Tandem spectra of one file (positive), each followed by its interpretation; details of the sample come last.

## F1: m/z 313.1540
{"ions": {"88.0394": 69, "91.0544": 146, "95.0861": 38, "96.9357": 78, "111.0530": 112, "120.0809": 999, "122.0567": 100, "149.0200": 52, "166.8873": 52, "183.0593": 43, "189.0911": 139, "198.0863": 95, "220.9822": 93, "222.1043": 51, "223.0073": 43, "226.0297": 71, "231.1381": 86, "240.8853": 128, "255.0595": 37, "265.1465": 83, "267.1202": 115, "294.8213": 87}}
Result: Ion C18H21N2O3+, likely [M+H]+ of C18H20N2O3; structure open. Likely class: Carboxylic acids and derivatives. Retention time: 5.9 min.
Peak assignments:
  231.1381 = C15H19O2+ (loss of C3H2N2O)
  189.0911 = C12H13O2+
  120.0809 = C8H10N+
  91.0544 = C7H7+
  88.0394 = C3H6NO2+
Ranked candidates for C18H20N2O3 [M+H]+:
  0.18 Phe-Phe, NC(Cc1ccccc1)C(=O)NC(Cc1ccccc1)C(=O)O
  0.82 something else

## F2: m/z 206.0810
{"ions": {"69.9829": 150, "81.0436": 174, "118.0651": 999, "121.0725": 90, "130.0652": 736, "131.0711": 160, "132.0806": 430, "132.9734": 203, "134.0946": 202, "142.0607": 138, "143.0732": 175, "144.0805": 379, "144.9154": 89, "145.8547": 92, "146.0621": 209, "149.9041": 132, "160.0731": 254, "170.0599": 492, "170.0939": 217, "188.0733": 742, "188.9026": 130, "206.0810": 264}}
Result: Composition C11H12NO3+; not identified further. Another ion of the same compound would help confirm this. Retention time: 5.7 min.
Peak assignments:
  206.0810 = C11H12NO3+ precursor
  170.0599 = C11H8NO+ (loss of 2 H2O)
  144.0805 = C10H10N+ (loss of CH2O3)
  143.0732 = C10H9N+•
  132.0806 = C9H10N+ (loss of C2H2O3)
  130.0652 = C9H8N+ (loss of C2H4O3)
  118.0651 = C8H8N+ (loss of C3H4O3)

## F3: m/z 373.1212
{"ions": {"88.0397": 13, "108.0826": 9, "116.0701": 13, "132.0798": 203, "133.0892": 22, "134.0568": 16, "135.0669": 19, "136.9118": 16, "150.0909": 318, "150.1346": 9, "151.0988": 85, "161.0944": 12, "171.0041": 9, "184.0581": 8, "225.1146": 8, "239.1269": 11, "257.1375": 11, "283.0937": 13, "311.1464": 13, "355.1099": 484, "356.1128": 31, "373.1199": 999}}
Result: Hydroxypioglitazone, CC(O)c1ccc(CCOc2ccc(CC3SC(=O)NC3=O)cc2)nc1 or a close isomer (C19H20N2O4S, [M+H]+). Likely class: Phenol ethers. Retention time: 5.9 min.
Peak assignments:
  373.1199 = C19H21N2O4S+ precursor
  355.1099 = C19H19N2O3S+ (loss of H2O)
  151.0988 = C9H13NO+•
  150.0909 = C9H12NO+
  132.0798 = C9H10N+
Ranked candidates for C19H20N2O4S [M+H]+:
  0.41 Hydroxypioglitazone, CC(O)c1ccc(CCOc2ccc(CC3SC(=O)NC3=O)cc2)nc1
  0.06 CCc1ccc(C(O)COc2ccc(CC3SC(=O)NC3=O)cc2)nc1
  0.53 something else

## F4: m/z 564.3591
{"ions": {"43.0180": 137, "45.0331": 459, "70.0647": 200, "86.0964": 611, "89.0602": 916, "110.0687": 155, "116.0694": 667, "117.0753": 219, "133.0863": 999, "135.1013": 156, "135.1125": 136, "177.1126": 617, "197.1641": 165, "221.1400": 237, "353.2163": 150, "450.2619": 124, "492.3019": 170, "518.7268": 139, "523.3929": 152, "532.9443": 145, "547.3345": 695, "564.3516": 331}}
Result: Composition C24H54NO13+; not identified further. Likely class: Organooxygen compounds. Retention time: 6.5 min.
Peak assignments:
  564.3516 = C24H54NO13+ precursor
  221.1400 = C13H19NO2+•
  177.1126 = C8H17O4+
  135.1013 = C6H15O3+
  133.0863 = C6H13O3+
  89.0602 = C4H9O2+
  45.0331 = C2H5O+
  43.0180 = C2H3O+

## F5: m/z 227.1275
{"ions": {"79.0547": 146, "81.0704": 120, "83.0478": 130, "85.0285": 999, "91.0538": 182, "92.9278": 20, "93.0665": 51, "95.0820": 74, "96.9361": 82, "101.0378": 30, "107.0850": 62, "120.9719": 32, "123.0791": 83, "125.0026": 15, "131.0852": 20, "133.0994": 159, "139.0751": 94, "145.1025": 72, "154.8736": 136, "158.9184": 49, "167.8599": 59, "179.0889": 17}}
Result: Composition C12H19O4+; not identified further. Retention time: 6.4 min.
Peak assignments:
  139.0751 = C8H11O2+ (loss of C4H8O2)
  107.0850 = C8H11+
  91.0538 = C7H7+
  85.0285 = C4H5O2+
  81.0704 = C6H9+
  79.0547 = C6H7+

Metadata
Organism or sample type: Homo sapiens
Mass spectrometer: 6545 Q-TOF LC/MS
This injection: method: reversed-phase LC; dose: 5 uL injection
Study: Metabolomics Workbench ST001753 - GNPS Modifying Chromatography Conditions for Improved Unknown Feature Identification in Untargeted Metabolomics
